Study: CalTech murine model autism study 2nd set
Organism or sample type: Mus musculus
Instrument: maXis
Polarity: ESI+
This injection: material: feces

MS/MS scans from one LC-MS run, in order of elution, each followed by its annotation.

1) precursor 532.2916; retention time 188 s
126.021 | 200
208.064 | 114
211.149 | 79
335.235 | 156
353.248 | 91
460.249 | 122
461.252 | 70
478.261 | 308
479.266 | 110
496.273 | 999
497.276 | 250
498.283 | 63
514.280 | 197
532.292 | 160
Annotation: C26H46NO8S+; most likely C26H45NO8S as [M+H]+. No structure assigned. Confidence 0.93.
Peak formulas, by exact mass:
- m/z 532.292 C26H46NO8S+ precursor
- m/z 514.280 C26H44NO7S+ loss of H2O
- m/z 496.273 C26H42NO6S+ loss of 2 H2O
- m/z 478.261 C26H40NO5S+ loss of 3 H2O
- m/z 461.252 C23H41O7S+ loss of C3H5NO
- m/z 460.249 C26H38NO4S+ loss of H8O4
- m/z 335.235 C24H31O+
- m/z 208.064 C7H14NO4S+
- m/z 126.021 C2H8NO3S+

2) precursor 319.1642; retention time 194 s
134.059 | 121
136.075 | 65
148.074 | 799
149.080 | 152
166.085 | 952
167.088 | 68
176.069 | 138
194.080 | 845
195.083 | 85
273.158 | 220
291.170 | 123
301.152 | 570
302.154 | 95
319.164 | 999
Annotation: C17H23N2O4+; most likely C17H22N2O4 as [M+H]+. No structure assigned. Confidence 0.95.
Peak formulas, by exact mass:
- m/z 319.164 C17H23N2O4+ precursor
- m/z 301.152 C17H21N2O3+ loss of H2O
- m/z 291.170 C16H23N2O3+ loss of CO
- m/z 273.158 C16H21N2O2+ loss of CH2O2
- m/z 194.080 C10H12NO3+
- m/z 176.069 C10H10NO2+
- m/z 166.085 C9H12NO2+
- m/z 148.074 C9H10NO+
- m/z 136.075 C8H10NO+
- m/z 134.059 C8H8NO+

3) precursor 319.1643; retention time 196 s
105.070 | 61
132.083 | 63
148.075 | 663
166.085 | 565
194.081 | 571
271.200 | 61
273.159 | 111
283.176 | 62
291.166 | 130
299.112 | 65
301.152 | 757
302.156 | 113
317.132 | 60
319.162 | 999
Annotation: C17H23N2O4+; most likely C17H22N2O4 as [M+H]+. No structure assigned. Confidence 0.90.
Peak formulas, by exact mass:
- m/z 319.162 C17H23N2O4+ precursor
- m/z 301.152 C17H21N2O3+ loss of H2O
- m/z 273.159 C16H21N2O2+ loss of CH2O2
- m/z 194.081 C10H12NO3+
- m/z 166.085 C9H12NO2+
- m/z 148.075 C9H10NO+
- m/z 105.070 C8H9+

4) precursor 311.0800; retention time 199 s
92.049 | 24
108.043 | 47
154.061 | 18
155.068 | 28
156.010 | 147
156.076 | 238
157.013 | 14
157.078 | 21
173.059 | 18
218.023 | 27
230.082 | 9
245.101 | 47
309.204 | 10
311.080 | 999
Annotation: [M+H]+ of Sulfadimethoxine (C12H14N4O4S); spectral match. COc1cc(NS(=O)(=O)c2ccc(N)cc2)nc(OC)n1 The spectrum does not separate it from Sulfadoxine (COc1ncnc(NS(=O)(=O)c2ccc(N)cc2)c1OC).
Peak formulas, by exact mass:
- m/z 311.080 C12H15N4O4S+ precursor
- m/z 245.101 C12H13N4O2+ loss of H2O2S
- m/z 218.023 C6H8N3O4S+ loss of C6H7N
- m/z 156.076 C6H10N3O2+
- m/z 156.010 C6H6NO2S+
- m/z 155.068 C6H9N3O2+•
- m/z 108.043 C6H6NO+
- m/z 92.049 C6H6N+

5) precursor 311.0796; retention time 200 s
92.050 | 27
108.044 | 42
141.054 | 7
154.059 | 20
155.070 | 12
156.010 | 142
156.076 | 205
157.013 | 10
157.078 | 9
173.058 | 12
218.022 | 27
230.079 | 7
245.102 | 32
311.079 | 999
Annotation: Sulfadimethoxine, COc1cc(NS(=O)(=O)c2ccc(N)cc2)nc(OC)n1 or a close isomer (C12H14N4O4S, [M+H]+). Confidence 1.00.
Peak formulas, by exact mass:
- m/z 311.079 C12H15N4O4S+ precursor
- m/z 245.102 C12H13N4O2+ loss of H2O2S
- m/z 218.022 C6H8N3O4S+ loss of C6H7N
- m/z 156.076 C6H10N3O2+
- m/z 156.010 C6H6NO2S+
- m/z 155.070 C8H11O3+
- m/z 108.044 C6H6NO+
- m/z 92.050 C6H6N+
Chance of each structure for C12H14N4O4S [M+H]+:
- 40% Sulfadimethoxine, COc1cc(NS(=O)(=O)c2ccc(N)cc2)nc(OC)n1
- 9% sulphamoprine, COc1cc(OC)nc(NS(=O)(=O)c2ccc(N)cc2)n1
- 5% Sulfadoxine, COc1ncnc(NS(=O)(=O)c2ccc(N)cc2)c1OC
- 46% not listed

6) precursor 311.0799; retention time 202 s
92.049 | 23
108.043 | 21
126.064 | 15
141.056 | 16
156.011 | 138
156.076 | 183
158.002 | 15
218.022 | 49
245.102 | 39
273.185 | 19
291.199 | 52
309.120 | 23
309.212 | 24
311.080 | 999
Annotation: C12H14N4O4S, [M+H]+: Sulfadimethoxine or an isomer (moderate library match). COc1cc(NS(=O)(=O)c2ccc(N)cc2)nc(OC)n1 Alternative with the same formula: Sulfadoxine (COc1ncnc(NS(=O)(=O)c2ccc(N)cc2)c1OC).
Peak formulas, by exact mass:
- m/z 311.080 C12H15N4O4S+ precursor
- m/z 245.102 C12H13N4O2+ loss of H2O2S
- m/z 218.022 C6H8N3O4S+ loss of C6H7N
- m/z 156.076 C6H10N3O2+
- m/z 156.011 C6H6NO2S+
- m/z 108.043 C6H6NO+
- m/z 92.049 C6H6N+

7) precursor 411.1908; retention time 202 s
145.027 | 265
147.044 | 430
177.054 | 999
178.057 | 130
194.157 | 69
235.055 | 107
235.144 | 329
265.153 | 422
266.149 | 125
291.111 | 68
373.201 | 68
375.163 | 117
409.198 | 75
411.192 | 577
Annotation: C23H27N2O5+; most likely C23H26N2O5 as [M+H]+. No structure assigned. Class: Cinnamic acids and derivatives. Confidence 0.97.
Peak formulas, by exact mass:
- m/z 411.192 C23H27N2O5+ precursor
- m/z 291.111 C18H15N2O2+
- m/z 266.149 C15H22O4+•
- m/z 265.153 C14H21N2O3+
- m/z 235.144 C13H19N2O2+
- m/z 177.054 C10H9O3+
- m/z 147.044 C9H7O2+
- m/z 145.027 C9H5O2+
Chance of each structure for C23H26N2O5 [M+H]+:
- 38% COc1cc(C=CC(=O)NCCCCNC(=O)C=Cc2ccc(O)cc2)ccc1O
- 6% Coumaroyl feruloylputrescine, COc1cc(C=CC(=O)N(CCCCN)C(=O)C=Cc2ccc(O)cc2)ccc1O
- 56% not listed

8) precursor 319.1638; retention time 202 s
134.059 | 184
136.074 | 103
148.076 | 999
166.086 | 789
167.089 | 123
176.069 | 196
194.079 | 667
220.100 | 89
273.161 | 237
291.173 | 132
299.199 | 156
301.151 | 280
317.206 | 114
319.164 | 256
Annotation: C17H23N2O4+; most likely C17H22N2O4 as [M+H]+. No structure assigned. Confidence 0.91.
Peak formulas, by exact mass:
- m/z 319.164 C17H23N2O4+ precursor
- m/z 301.151 C17H21N2O3+ loss of H2O
- m/z 194.079 C10H12NO3+
- m/z 176.069 C10H10NO2+
- m/z 166.086 C9H12NO2+
- m/z 148.076 C9H10NO+
- m/z 136.074 C8H10NO+
- m/z 134.059 C8H8NO+

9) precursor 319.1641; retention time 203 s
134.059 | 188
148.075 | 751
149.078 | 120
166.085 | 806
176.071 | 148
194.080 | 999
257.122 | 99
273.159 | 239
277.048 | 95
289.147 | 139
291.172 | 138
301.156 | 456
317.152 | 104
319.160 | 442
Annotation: C17H23N2O4+; most likely C17H22N2O4 as [M+H]+. No structure assigned. Confidence 0.92.
Peak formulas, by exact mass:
- m/z 319.160 C17H23N2O4+ precursor
- m/z 273.159 C16H21N2O2+ loss of CH2O2
- m/z 194.080 C10H12NO3+
- m/z 176.071 C10H10NO2+
- m/z 166.085 C9H12NO2+
- m/z 148.075 C9H10NO+
- m/z 134.059 C8H8NO+

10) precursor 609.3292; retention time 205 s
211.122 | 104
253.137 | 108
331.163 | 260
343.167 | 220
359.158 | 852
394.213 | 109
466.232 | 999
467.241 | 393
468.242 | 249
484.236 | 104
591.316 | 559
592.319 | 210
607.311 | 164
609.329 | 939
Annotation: C33H45N4O7+; most likely C33H44N4O7 as [M+H]+. No structure assigned. Confidence 0.95.
Peak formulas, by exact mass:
- m/z 609.329 C33H45N4O7+ precursor
- m/z 591.316 C33H43N4O6+ loss of H2O
- m/z 484.236 C30H32N2O4+•
- m/z 467.241 C28H35O6+
- m/z 466.232 C26H32N3O5+
- m/z 359.158 C19H23N2O5+
- m/z 343.167 C24H23O2+
- m/z 331.163 C18H23N2O4+
- m/z 253.137 C9H21N2O6+
- m/z 211.122 C14H15N2+

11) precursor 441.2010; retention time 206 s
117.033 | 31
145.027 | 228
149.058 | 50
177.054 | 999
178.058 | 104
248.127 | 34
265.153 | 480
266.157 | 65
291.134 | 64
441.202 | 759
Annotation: [M+H]+, C24H28N2O6, COc1cc(C=CC(=O)NCCCCNC(=O)C=Cc2ccc(O)c(OC)c2)ccc1O, Diferuloyl putrescine [level 2].
Peak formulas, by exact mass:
- m/z 441.202 C24H29N2O6+ precursor
- m/z 291.134 C15H19N2O4+ (piece *C(=O)NCCCCNC(=O)C=Cc1ccc(O)c(OC)c1)
- m/z 265.153 C14H21N2O3+ (piece *NCCCCNC(=O)C=Cc1ccc(O)c(OC)c1)
- m/z 248.127 C14H18NO3+ (piece *CCCCNC(=O)C=Cc1ccc(O)c(OC)c1)
- m/z 177.054 C10H9O3+ feruloyl acylium
- m/z 149.058 C9H9O2+ (piece *C=Cc1ccc(O)c(OC)c1)
- m/z 145.027 C9H5O2+
- m/z 117.033 C8H5O+

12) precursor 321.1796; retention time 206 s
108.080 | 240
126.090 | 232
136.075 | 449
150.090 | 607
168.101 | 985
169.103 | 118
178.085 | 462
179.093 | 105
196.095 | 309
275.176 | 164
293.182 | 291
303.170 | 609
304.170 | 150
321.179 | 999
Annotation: C17H25N2O4+; most likely C17H24N2O4 as [M+H]+. No structure assigned. Confidence 0.90.
Peak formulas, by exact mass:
- m/z 321.179 C17H25N2O4+ precursor
- m/z 303.170 C17H23N2O3+ loss of H2O
- m/z 196.095 C10H14NO3+
- m/z 179.093 C10H13NO2+•
- m/z 178.085 C10H12NO2+
- m/z 168.101 C9H14NO2+
- m/z 150.090 C9H12NO+
- m/z 136.075 C8H10NO+
- m/z 108.080 C7H10N+

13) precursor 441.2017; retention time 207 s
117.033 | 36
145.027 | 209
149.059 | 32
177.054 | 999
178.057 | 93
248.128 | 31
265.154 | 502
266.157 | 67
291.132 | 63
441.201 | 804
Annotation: [M+H]+, C24H28N2O6, COc1cc(C=CC(=O)NCCCCNC(=O)C=Cc2ccc(O)c(OC)c2)ccc1O, Diferuloyl putrescine [level 2].
Peak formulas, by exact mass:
- m/z 441.201 C24H29N2O6+ precursor
- m/z 265.154 C14H21N2O3+ (piece *NCCCCNC(=O)C=Cc1ccc(O)c(OC)c1)
- m/z 248.128 C14H18NO3+ (piece *CCCCNC(=O)C=Cc1ccc(O)c(OC)c1)
- m/z 177.054 C10H9O3+ feruloyl acylium
- m/z 149.059 C9H9O2+ (piece *C=Cc1ccc(O)c(OC)c1)
- m/z 145.027 C9H5O2+
- m/z 117.033 C8H5O+

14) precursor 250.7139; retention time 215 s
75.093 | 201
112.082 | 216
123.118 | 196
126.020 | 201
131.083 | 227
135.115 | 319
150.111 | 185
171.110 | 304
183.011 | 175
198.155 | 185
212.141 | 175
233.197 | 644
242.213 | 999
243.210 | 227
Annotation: No confident match or formula.

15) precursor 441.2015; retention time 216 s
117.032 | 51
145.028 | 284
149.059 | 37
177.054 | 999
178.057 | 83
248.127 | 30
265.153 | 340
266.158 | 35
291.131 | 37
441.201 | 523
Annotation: Diferuloyl putrescine, C24H28N2O6, [M+H]+, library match (level 2). SMILES COc1cc(C=CC(=O)NCCCCNC(=O)C=Cc2ccc(O)c(OC)c2)ccc1O.
Peak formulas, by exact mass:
- m/z 441.201 C24H29N2O6+ precursor
- m/z 265.153 C14H21N2O3+ (piece *NCCCCNC(=O)C=Cc1ccc(O)c(OC)c1)
- m/z 248.127 C14H18NO3+ (piece *CCCCNC(=O)C=Cc1ccc(O)c(OC)c1)
- m/z 177.054 C10H9O3+ feruloyl acylium
- m/z 149.059 C9H9O2+ (piece *C=Cc1ccc(O)c(OC)c1)
- m/z 145.028 C9H5O2+
- m/z 117.032 C8H5O+

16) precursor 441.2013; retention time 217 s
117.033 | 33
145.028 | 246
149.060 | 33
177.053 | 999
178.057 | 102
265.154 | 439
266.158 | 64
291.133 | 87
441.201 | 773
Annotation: Diferuloyl putrescine, C24H28N2O6, [M+H]+, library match (level 2). SMILES COc1cc(C=CC(=O)NCCCCNC(=O)C=Cc2ccc(O)c(OC)c2)ccc1O.
Peak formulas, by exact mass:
- m/z 441.201 C24H29N2O6+ precursor
- m/z 265.154 C14H21N2O3+ (piece *NCCCCNC(=O)C=Cc1ccc(O)c(OC)c1)
- m/z 177.053 C10H9O3+ feruloyl acylium
- m/z 149.060 C9H9O2+ (piece *C=Cc1ccc(O)c(OC)c1)
- m/z 145.028 C9H5O2+
- m/z 117.033 C8H5O+

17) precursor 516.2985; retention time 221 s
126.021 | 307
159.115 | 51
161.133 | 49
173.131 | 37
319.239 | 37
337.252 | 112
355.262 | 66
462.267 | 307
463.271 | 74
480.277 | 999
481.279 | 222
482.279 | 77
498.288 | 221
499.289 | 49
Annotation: Tentative: taurohyocholic acid (C26H45NO7S, [M+H]+), C1CC(C(C)CCC(=O)NCCS(=O)(=O)O)C2(C)CCC3C(C(O)C(O)C4CC(O)CCC43C)C12, or a close isomer.
Peak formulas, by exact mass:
- m/z 498.288 C26H44NO6S+ loss of H2O
- m/z 480.277 C26H42NO5S+ loss of 2 H2O
- m/z 462.267 C26H40NO4S+ loss of 3 H2O
- m/z 355.262 C24H35O2+
- m/z 337.252 C24H33O+
- m/z 319.239 C24H31+
- m/z 126.021 C2H8NO3S+

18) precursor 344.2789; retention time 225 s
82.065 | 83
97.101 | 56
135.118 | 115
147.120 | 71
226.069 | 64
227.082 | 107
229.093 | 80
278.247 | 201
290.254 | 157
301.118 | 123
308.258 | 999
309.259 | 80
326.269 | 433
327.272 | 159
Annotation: Composition C19H38NO4+; not identified further. Confidence 0.99.
Peak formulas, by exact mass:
- m/z 326.269 C19H36NO3+ loss of H2O
- m/z 308.258 C19H34NO2+ loss of 2 H2O
- m/z 278.247 C18H32NO+ loss of CH6O3
- m/z 97.101 C7H13+
- m/z 82.065 C5H8N+

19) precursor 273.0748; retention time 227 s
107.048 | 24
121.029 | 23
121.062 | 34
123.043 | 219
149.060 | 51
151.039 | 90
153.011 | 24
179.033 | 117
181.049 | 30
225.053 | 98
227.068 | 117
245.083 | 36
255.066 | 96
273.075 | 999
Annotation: Composition C15H13O5+; not identified further. Confidence 1.00.
Peak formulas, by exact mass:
- m/z 273.075 C15H13O5+ precursor
- m/z 227.068 C14H11O3+ loss of CH2O2
- m/z 225.053 C14H9O3+ loss of CH4O2
- m/z 181.049 C9H9O4+ loss of C6H4O
- m/z 179.033 C9H7O4+ loss of C6H6O
- m/z 151.039 C8H7O3+
- m/z 123.043 C7H7O2+
- m/z 107.048 C7H7O+

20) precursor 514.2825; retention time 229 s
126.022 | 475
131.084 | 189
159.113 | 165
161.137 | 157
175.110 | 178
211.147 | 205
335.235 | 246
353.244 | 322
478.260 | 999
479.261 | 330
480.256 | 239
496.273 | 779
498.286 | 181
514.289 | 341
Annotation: C26H44NO7S+; most likely C26H43NO7S as [M+H]+. No structure assigned. Confidence 0.91.
Peak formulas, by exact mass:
- m/z 496.273 C26H42NO6S+ loss of H2O
- m/z 478.260 C26H40NO5S+ loss of 2 H2O
- m/z 353.244 C24H33O2+
- m/z 335.235 C24H31O+
- m/z 211.147 C16H19+
- m/z 175.110 C12H15O+
- m/z 131.084 C10H11+
- m/z 126.022 C2H8NO3S+

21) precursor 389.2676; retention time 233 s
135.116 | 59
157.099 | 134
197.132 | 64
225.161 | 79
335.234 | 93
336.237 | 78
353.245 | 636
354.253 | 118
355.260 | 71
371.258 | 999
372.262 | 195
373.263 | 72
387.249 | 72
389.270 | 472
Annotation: Composition C24H37O4+; not identified further. Class: Steroids and steroid derivatives. Confidence 1.00.
Peak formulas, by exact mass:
- m/z 389.270 C24H37O4+ precursor
- m/z 371.258 C24H35O3+ loss of H2O
- m/z 354.253 C24H34O2+•
- m/z 353.245 C24H33O2+ loss of 2 H2O
- m/z 335.234 C24H31O+ loss of 3 H2O
- m/z 197.132 C15H17+
- m/z 135.116 C10H15+
Chance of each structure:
- 4% 3beta-Hydroxy-11-oxo-5beta-chol-8-en-24-oic Acid, CC(CCC(=O)O)C1CCC2C3=C(C(=O)CC21C)C1(C)CCC(O)CC1CC3 as [M+H]+
- 4% 3,12-Diketocholanic acid, CC(CCC(=O)O)C1CCC2C3CCC4CC(=O)CCC4(C)C3CC(=O)C12C as [M+H]+
- 3% 3beta,7alpha,12alpha-Trihydroxychol-5-en-24-oic Acid, CC(CCC(=O)O)C1CCC2C3C(O)C=C4CC(O)CCC4(C)C3CC(O)C12C as [M+H-H2O]+
- 89% not listed

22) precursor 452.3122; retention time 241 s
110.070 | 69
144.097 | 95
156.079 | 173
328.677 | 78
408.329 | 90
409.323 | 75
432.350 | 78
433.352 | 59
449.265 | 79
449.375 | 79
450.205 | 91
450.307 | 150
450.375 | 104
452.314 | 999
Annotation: Not annotated.

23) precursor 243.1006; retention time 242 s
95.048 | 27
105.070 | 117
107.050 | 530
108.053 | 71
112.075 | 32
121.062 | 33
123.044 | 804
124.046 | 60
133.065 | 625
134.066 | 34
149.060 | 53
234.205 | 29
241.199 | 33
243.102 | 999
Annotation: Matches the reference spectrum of Equol. Formula C15H14O3, ion [M+H]+, structure Oc1ccc(C2COc3cc(O)ccc3C2)cc1.
Peak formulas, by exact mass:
- m/z 243.102 C15H15O3+ precursor
- m/z 133.065 C9H9O+
- m/z 123.044 C7H7O2+
- m/z 107.050 C7H7O+ hydroxybenzyl
- m/z 105.070 C8H9+
- m/z 95.048 C6H7O+ (piece *c1ccc(O)cc1)

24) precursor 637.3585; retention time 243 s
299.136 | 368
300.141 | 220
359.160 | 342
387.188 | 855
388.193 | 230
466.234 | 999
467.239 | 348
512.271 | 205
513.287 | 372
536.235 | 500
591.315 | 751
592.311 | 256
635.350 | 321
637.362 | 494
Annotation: Unknown.

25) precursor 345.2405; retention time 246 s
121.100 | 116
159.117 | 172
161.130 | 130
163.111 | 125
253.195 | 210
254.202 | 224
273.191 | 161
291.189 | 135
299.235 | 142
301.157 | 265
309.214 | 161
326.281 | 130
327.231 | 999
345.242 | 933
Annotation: Composition C22H33O3+; not identified further. Confidence 0.99.
Peak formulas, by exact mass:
- m/z 345.242 C22H33O3+ precursor
- m/z 327.231 C22H31O2+ loss of H2O
- m/z 299.235 C21H31O+ loss of CH2O2
- m/z 254.202 C19H26+•
- m/z 253.195 C19H25+ loss of C3H8O3
- m/z 163.111 C11H15O+
Chance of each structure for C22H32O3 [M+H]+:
- 25% Medrysone, CC(=O)C1CCC2C3CC(C)C4=CC(=O)CCC4(C)C3C(O)CC12C
- 5% CCC1CC2C3CCC4=CC(=O)CCC4C3CCC2(C)C1C(=O)CO
- 4% CC(C(=O)O)C1CCC2C3CC(=O)C45CC4CCC5(C)C3CCC12C
- 66% not listed

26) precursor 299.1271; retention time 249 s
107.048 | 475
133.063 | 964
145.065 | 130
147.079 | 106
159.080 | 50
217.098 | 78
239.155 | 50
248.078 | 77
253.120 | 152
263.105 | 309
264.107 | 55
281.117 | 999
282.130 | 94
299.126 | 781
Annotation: [M+H]+ of C18H18O4. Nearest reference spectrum Enterolactone, O=C1OCC(Cc2cccc(O)c2)C1Cc1cccc(O)c1; the fit is partial, so an isomer is as likely.
Peak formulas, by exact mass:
- m/z 299.126 C18H19O4+ precursor
- m/z 281.117 C18H17O3+ loss of H2O
- m/z 263.105 C18H15O2+ loss of 2 H2O
- m/z 253.120 C17H17O2+ loss of CH2O2
- m/z 159.080 C11H11O+
- m/z 145.065 C10H9O+
- m/z 133.063 C9H9O+
- m/z 107.048 C7H7O+

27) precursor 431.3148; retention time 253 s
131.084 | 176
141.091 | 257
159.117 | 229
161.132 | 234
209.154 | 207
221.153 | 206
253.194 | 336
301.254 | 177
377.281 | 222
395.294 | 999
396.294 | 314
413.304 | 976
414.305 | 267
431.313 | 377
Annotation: Composition C27H43O4+; not identified further. Confidence 1.00.
Peak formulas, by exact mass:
- m/z 431.313 C27H43O4+ precursor
- m/z 413.304 C27H41O3+ loss of H2O
- m/z 395.294 C27H39O2+ loss of 2 H2O
- m/z 377.281 C27H37O+ loss of 3 H2O
- m/z 253.194 C19H25+
- m/z 221.153 C14H21O2+
- m/z 161.132 C12H17+
- m/z 159.117 C12H15+
- m/z 141.091 C8H13O2+
- m/z 131.084 C10H11+

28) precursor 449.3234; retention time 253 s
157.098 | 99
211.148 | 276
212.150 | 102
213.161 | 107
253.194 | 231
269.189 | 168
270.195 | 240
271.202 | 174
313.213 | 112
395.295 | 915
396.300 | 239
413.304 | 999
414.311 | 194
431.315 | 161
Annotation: Composition C27H45O5+; not identified further. Confidence 0.99.
Peak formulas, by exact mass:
- m/z 431.315 C27H43O4+ loss of H2O
- m/z 414.311 C27H42O3+•
- m/z 413.304 C27H41O3+ loss of 2 H2O
- m/z 395.295 C27H39O2+ loss of 3 H2O
- m/z 270.195 C19H26O+•
- m/z 211.148 C16H19+
Chance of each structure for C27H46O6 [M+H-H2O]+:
- 10% CC(CCCC(C)C1C(O)CC2C3C(O)CC4CC(O)CCC4(C)C3CC(O)C21C)C(=O)O
- 90% not listed

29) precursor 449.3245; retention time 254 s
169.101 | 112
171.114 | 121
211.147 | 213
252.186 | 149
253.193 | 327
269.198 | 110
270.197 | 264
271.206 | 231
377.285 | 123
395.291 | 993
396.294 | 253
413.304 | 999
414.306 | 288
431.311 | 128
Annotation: Composition C27H45O5+; not identified further. Confidence 0.99.
Peak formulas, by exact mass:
- m/z 431.311 C27H43O4+ loss of H2O
- m/z 413.304 C27H41O3+ loss of 2 H2O
- m/z 395.291 C27H39O2+ loss of 3 H2O
- m/z 271.206 C19H27O+
- m/z 270.197 C19H26O+•
- m/z 211.147 C16H19+
- m/z 169.101 C13H13+
Chance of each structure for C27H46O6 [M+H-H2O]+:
- 10% CC(CCCC(C)C1C(O)CC2C3C(O)CC4CC(O)CCC4(C)C3CC(O)C21C)C(=O)O
- 90% not listed

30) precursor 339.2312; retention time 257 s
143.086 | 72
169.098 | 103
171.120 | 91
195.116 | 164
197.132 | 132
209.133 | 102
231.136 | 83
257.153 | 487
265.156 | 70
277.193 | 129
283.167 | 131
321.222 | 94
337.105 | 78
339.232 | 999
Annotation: Composition C23H31O2+; not identified further. Confidence 1.00.
Peak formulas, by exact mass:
- m/z 339.232 C23H31O2+ precursor
- m/z 283.167 C19H23O2+ loss of C4H8
- m/z 277.193 C21H25+ loss of C2H6O2
- m/z 265.156 C19H21O+ loss of C4H10O
- m/z 257.153 C17H21O2+ loss of C6H10
- m/z 231.136 C15H19O2+
- m/z 197.132 C15H17+
- m/z 195.116 C15H15+
- m/z 143.086 C11H11+

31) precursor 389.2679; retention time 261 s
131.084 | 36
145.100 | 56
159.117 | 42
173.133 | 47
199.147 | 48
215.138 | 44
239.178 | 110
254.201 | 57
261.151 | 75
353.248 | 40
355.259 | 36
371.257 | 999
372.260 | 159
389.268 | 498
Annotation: Composition C24H37O4+; not identified further. May be an in-source fragment. Confidence 1.00.
Peak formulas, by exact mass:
- m/z 389.268 C24H37O4+ precursor
- m/z 371.257 C24H35O3+ loss of H2O
- m/z 353.248 C24H33O2+ loss of 2 H2O
- m/z 239.178 C18H23+
- m/z 199.147 C15H19+
- m/z 159.117 C12H15+
- m/z 145.100 C11H13+

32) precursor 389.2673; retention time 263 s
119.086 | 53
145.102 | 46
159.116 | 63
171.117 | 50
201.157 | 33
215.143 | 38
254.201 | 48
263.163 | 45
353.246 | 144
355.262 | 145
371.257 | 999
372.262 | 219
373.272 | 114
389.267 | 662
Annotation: Composition C24H37O4+; not identified further. May be an in-source fragment. Confidence 0.99.
Peak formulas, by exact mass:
- m/z 389.267 C24H37O4+ precursor
- m/z 371.257 C24H35O3+ loss of H2O
- m/z 353.246 C24H33O2+ loss of 2 H2O
- m/z 263.163 C16H23O3+
- m/z 171.117 C13H15+
- m/z 159.116 C12H15+
- m/z 119.086 C9H11+

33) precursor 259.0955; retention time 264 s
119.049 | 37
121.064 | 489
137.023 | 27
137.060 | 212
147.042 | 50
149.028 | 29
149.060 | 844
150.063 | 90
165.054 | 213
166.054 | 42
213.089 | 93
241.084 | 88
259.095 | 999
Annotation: Best structure, with high confidence: O-Desmethylangolensin, CC(C(=O)c1ccc(O)cc1O)c1ccc(O)cc1 (C15H14O4, [M+H]+). Confidence 0.94.
Peak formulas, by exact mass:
- m/z 259.095 C15H15O4+ precursor
- m/z 241.084 C15H13O3+ loss of H2O
- m/z 213.089 C14H13O2+ loss of CH2O2
- m/z 165.054 C9H9O3+ (piece *C(C)C(=O)c1ccc(O)cc1O)
- m/z 149.060 C9H9O2+ (piece *C(=O)C(C)c1ccc(O)cc1)
- m/z 147.042 C9H7O2+
- m/z 137.060 C8H9O2+
- m/z 121.064 C8H9O+ (piece *C(C)c1ccc(O)cc1)
- m/z 119.049 C8H7O+
Chance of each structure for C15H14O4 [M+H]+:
- 94% O-Desmethylangolensin, CC(C(=O)c1ccc(O)cc1O)c1ccc(O)cc1
- 6% not listed
